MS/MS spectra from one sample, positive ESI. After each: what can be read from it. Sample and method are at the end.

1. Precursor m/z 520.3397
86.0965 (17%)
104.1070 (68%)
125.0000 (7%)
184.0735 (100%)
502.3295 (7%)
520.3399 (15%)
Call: [M+H]+ of LPC 18:2, C26H50NO7P (rule-based lipid annotation). tR 604 s.
Peak assignments: 86.0965: C5H12N+; 104.1070: C5H14NO+; 125.0000: C2H6O4P+; 184.0735: C5H15NO4P+; 502.3295: C26H49NO6P+ loss of H2O; 520.3399: C26H51NO7P+ precursor

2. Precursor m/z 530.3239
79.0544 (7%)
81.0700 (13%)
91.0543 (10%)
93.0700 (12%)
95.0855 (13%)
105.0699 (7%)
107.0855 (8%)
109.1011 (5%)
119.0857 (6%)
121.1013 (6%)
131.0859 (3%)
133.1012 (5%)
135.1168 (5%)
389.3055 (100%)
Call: LPE 22:4, C27H48NO7P, [M+H]+; lysophosphatidylethanolamine by its class-specific fragments. tR 617 s.
Peak assignments: 79.0544: C6H7+; 81.0700: C6H9+; 91.0543: C7H7+; 93.0700: C7H9+; 95.0855: C7H11+; 105.0699: C8H9+; 107.0855: C8H11+; 109.1011: C8H13+; 119.0857: C9H11+; 121.1013: C9H13+; 133.1012: C10H13+; 135.1168: C10H15+; 389.3055: C25H41O3+

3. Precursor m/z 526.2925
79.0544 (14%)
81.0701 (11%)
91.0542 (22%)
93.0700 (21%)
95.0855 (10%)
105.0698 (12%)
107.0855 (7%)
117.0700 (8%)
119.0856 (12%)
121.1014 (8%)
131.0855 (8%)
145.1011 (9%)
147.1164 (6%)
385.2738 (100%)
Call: [M+H]+ of LPE 22:6, C27H44NO7P (rule-based lipid annotation). Double-bond position and branching are not determined. tR 596 s.
Peak assignments: 79.0544: C6H7+; 81.0701: C6H9+; 91.0542: C7H7+; 93.0700: C7H9+; 95.0855: C7H11+; 105.0698: C8H9+; 107.0855: C8H11+; 117.0700: C9H9+; 119.0856: C9H11+; 121.1014: C9H13+; 131.0855: C10H11+; 145.1011: C11H13+; 147.1164: C11H15+; 385.2738: C25H37O3+

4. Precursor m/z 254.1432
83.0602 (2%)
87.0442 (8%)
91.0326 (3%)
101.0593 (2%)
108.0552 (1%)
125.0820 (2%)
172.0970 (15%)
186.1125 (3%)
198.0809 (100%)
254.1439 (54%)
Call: [M+H]+ of Irgarol (C11H19N5S); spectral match. CC(C)(C)Nc1nc(NC2CC2)nc(SC)n1. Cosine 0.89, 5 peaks. tR 460 s.
Peak assignments: 83.0602: C4H7N2+; 91.0326: C2H7N2S+; 108.0552: C5H6N3+; 125.0820: C5H9N4+; 198.0809: C7H12N5S+ (piece *Nc1nc(NC2CC2)nc(SC)n1); 254.1439: C11H20N5S+ precursor

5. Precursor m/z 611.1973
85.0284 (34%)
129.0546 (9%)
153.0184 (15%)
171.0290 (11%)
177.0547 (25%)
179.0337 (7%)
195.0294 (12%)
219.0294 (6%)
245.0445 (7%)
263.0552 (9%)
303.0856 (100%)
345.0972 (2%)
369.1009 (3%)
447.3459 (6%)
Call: [M+H]+ of Neohesperidin (C28H34O15); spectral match. C1(O)C(OC2C(Oc3cc(O)c4c(c3)OC(c3ccc(OC)c(O)c3)CC4=O)OC(CO)C(O)C2O)OC(C)C(O)C1O Ambiguous: Hesperidin (COc1ccc(C2CC(=O)c3c(O)cc(OC4OC(COC5OC(C)C(O)C(O)C5O)C(O)C(O)C4O)cc3O2)cc1O) fits too. tR 318 s.
Peak assignments: 85.0284: C4H5O2+; 129.0546: C6H9O3+; 153.0184: C7H5O4+; 171.0290: C7H7O5+; 177.0547: C10H9O3+; 179.0337: C9H7O4+; 195.0294: C9H7O5+; 219.0294: C11H7O5+; 245.0445: C13H9O5+; 263.0552: C13H11O6+; 303.0856: C16H15O6+; 345.0972: C18H17O7+

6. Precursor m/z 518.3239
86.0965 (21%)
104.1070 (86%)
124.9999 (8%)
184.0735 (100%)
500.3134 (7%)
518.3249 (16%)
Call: Fragments are those of a lysophosphatidylcholine. Mass fits LPC 18:3, C26H48NO7P, as [M+H]+. The chain is known only by its carbons and double bonds. tR 592 s.
Peak assignments: 86.0965: C5H12N+; 104.1070: C5H14NO+; 124.9999: C2H6O4P+; 184.0735: C5H15NO4P+; 500.3134: C26H47NO6P+ loss of H2O; 518.3249: C26H49NO7P+ precursor

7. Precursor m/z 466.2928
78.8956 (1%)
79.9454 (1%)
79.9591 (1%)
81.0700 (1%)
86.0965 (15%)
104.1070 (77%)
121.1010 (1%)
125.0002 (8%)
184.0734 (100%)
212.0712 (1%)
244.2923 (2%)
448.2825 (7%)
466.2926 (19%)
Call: lysophosphatidylcholine; LPC 14:1; C22H44NO7P; [M+H]+. Double-bond position and branching are not determined. tR 558 s.
Peak assignments: 86.0965: C5H12N+; 104.1070: C5H14NO+; 125.0002: C2H6O4P+; 184.0734: C5H15NO4P+; 448.2825: C22H43NO6P+ loss of H2O; 466.2926: C22H45NO7P+ precursor

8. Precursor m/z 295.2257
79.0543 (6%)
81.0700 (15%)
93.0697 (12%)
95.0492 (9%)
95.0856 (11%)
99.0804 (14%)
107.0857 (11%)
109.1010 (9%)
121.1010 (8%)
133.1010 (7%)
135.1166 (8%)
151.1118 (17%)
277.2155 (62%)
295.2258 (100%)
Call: [M+H]+ of C18H30O3. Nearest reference: FA 18:3;O; the fit is partial. tR 487 s.
Peak assignments: 79.0543: C6H7+; 81.0700: C6H9+; 93.0697: C7H9+; 95.0856: C7H11+; 99.0804: C6H11O+; 107.0857: C8H11+; 109.1010: C8H13+; 121.1010: C9H13+; 133.1010: C10H13+; 135.1166: C10H15+; 151.1118: C10H15O+; 277.2155: C18H29O2+ loss of H2O; 295.2258: C18H31O3+ precursor

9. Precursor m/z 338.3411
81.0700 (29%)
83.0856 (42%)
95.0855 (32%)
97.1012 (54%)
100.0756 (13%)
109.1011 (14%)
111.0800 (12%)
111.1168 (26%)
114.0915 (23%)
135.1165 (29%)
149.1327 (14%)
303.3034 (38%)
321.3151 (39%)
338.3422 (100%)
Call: C22H43NO, [M+H]+, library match (level 2). SMILES NCCCCCCCCCCCCCCCC(=O)C1CCCCC1 The spectrum does not place double bonds or branches. tR 746 s.
Peak assignments: 81.0700: C6H9+; 83.0856: C6H11+; 95.0855: C7H11+; 97.1012: C7H13+; 100.0756: C5H10NO+; 109.1011: C8H13+; 111.0800: C7H11O+; 111.1168: C8H15+; 114.0915: C6H12NO+; 135.1165: C10H15+; 149.1327: C11H17+; 321.3151: C22H41O+ loss of NH3; 338.3422: C22H44NO+ precursor

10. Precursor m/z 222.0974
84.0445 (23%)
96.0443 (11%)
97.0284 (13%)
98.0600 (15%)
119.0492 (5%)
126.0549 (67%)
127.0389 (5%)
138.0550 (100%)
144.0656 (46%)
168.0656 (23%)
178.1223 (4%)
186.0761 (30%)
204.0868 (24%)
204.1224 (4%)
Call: C8H15NO6, seen as [M+H]+. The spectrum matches N-acetylglucosamine, CC(O)=NC1C(O)OC(CO)C(O)C1O (MSI level 2). Alternative with the same formula: N-Acetyl-D-Mannosamine (CC(=O)NC(C=O)C(O)C(O)C(O)CO). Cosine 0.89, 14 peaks. tR 40 s.
Peak assignments: 84.0445: C4H6NO+; 96.0443: C5H6NO+; 97.0284: C5H5O2+; 98.0600: C5H8NO+; 126.0549: C6H8NO2+ loss of C2H8O4; 127.0389: C6H7O3+ loss of C2H9NO3; 138.0550: C7H8NO2+ loss of CH8O4; 144.0656: C6H10NO3+ loss of C2H6O3; 168.0656: C8H10NO3+ loss of 3 H2O; 186.0761: C8H12NO4+ loss of 2 H2O; 204.0868: C8H14NO5+ loss of H2O

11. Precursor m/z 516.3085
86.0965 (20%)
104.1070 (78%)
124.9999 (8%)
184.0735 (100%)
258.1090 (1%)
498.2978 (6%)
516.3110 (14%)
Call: Level 3: LPC 18:4 | C26H46NO7P | [M+H]+. tR 573 s.
Peak assignments: 86.0965: C5H12N+; 104.1070: C5H14NO+; 124.9999: C2H6O4P+; 184.0735: C5H15NO4P+; 498.2978: C26H45NO6P+ loss of H2O; 516.3110: C26H47NO7P+ precursor

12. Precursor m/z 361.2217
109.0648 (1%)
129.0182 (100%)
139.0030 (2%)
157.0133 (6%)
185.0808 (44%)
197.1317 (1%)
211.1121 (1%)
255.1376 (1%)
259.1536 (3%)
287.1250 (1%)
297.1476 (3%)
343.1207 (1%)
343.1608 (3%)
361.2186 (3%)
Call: No annotation. tR 286 s.

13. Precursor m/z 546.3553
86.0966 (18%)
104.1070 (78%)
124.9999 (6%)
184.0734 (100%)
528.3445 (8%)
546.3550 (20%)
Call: lysophosphatidylcholine; LPC 20:3; C28H52NO7P; [M+H]+. Double-bond position and branching are not determined. tR 614 s.
Peak assignments: 86.0966: C5H12N+; 104.1070: C5H14NO+; 124.9999: C2H6O4P+; 184.0734: C5H15NO4P+; 528.3445: C28H51NO6P+ loss of H2O; 546.3550: C28H53NO7P+ precursor

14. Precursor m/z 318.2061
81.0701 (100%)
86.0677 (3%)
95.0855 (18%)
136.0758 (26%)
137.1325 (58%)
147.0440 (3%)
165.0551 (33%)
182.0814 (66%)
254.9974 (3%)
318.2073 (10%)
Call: Level 2: C19H27NO3 | [M+H]+ | CC(C)=CCCC(C)=CCNC(Cc1ccc(O)cc1)C(=O)O Stereochemistry is not determined. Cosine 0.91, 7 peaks. tR 427 s.
Peak assignments: 81.0701: C6H9+; 95.0855: C7H11+; 136.0758: C8H10NO+ tyrosine immonium; 137.1325: C10H17+ (piece *CC=C(C)CCC=C(C)C); 147.0440: C9H7O2+; 165.0551: C9H9O3+ (piece *C(Cc1ccc(O)cc1)C(=O)O); 182.0814: C9H12NO3+ (piece *NC(Cc1ccc(O)cc1)C(=O)O); 318.2073: C19H28NO3+ precursor

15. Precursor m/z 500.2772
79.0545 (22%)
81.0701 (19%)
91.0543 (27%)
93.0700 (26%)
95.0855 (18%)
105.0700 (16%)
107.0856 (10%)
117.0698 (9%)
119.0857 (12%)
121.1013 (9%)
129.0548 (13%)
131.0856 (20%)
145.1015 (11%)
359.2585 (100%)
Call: Fragments are those of a lysophosphatidylethanolamine. Mass fits LPE 20:5, C25H42NO7P, as [M+H]+. tR 582 s.
Peak assignments: 79.0545: C6H7+; 81.0701: C6H9+; 91.0543: C7H7+; 93.0700: C7H9+; 95.0855: C7H11+; 105.0700: C8H9+; 107.0856: C8H11+; 117.0698: C9H9+; 119.0857: C9H11+; 121.1013: C9H13+; 129.0548: C6H9O3+; 131.0856: C10H11+; 145.1015: C11H13+; 359.2585: C23H35O3+

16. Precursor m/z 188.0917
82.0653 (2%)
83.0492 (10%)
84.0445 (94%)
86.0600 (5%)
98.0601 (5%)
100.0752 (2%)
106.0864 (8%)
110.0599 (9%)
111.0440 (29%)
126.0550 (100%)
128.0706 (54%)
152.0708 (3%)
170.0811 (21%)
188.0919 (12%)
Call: No annotation. tR 80 s.

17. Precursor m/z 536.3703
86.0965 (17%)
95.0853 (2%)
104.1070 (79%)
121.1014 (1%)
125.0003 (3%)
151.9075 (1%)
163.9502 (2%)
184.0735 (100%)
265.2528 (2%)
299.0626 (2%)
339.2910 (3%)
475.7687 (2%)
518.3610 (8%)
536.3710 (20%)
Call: lysophosphatidylcholine; LPC 19:1; C27H54NO7P; [M+H]+. The chain is known only by its carbons and double bonds. tR 636 s.
Peak assignments: 86.0965: C5H12N+; 104.1070: C5H14NO+; 184.0735: C5H15NO4P+; 518.3610: C27H53NO6P+ loss of H2O; 536.3710: C27H55NO7P+ precursor

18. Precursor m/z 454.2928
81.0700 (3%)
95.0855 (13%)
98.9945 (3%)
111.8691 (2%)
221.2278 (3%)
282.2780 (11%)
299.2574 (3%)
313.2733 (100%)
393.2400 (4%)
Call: [M+H]+ of LPE 16:0, C21H44NO7P (rule-based lipid annotation). Branching and the place of the chain on the backbone are not determined. tR 609 s.
Peak assignments: 95.0855: C7H11+; 313.2733: C19H37O3+

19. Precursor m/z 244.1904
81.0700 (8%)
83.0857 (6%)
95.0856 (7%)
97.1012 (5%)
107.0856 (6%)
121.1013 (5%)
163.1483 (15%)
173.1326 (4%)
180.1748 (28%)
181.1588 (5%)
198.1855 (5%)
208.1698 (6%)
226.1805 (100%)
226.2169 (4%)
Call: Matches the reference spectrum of N-Undecanoylglycine. Formula C13H25NO3, ion [M+H]+, structure CCCCCCCCCCC(=O)NCC(=O)O. Chain, branch and double-bond positions are not determined. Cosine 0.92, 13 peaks. tR 445 s.
Peak assignments: 81.0700: C6H9+; 83.0857: C6H11+; 95.0856: C7H11+; 97.1012: C7H13+; 107.0856: C8H11+; 121.1013: C9H13+; 163.1483: C12H19+ loss of CH7NO3; 173.1326: C13H17+ loss of H9NO3; 180.1748: C12H22N+ loss of CH2O2 + H2O; 181.1588: C12H21O+ loss of CH5NO2; 198.1855: C12H24NO+ loss of CH2O2; 226.1805: C13H24NO2+ loss of H2O

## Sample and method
Source given for the study: environmental samples
Mass spectrometer: Q Exactive
Preparation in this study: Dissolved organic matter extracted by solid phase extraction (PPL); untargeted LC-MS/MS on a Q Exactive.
Extract: solid phase extraction PPL
Setting: coral reef incubation experiment
Material: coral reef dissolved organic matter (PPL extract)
Data set: Coral reef DOM - REACTOME Hawaii 2017
Tags: Coral, Incubation, Marine DOM
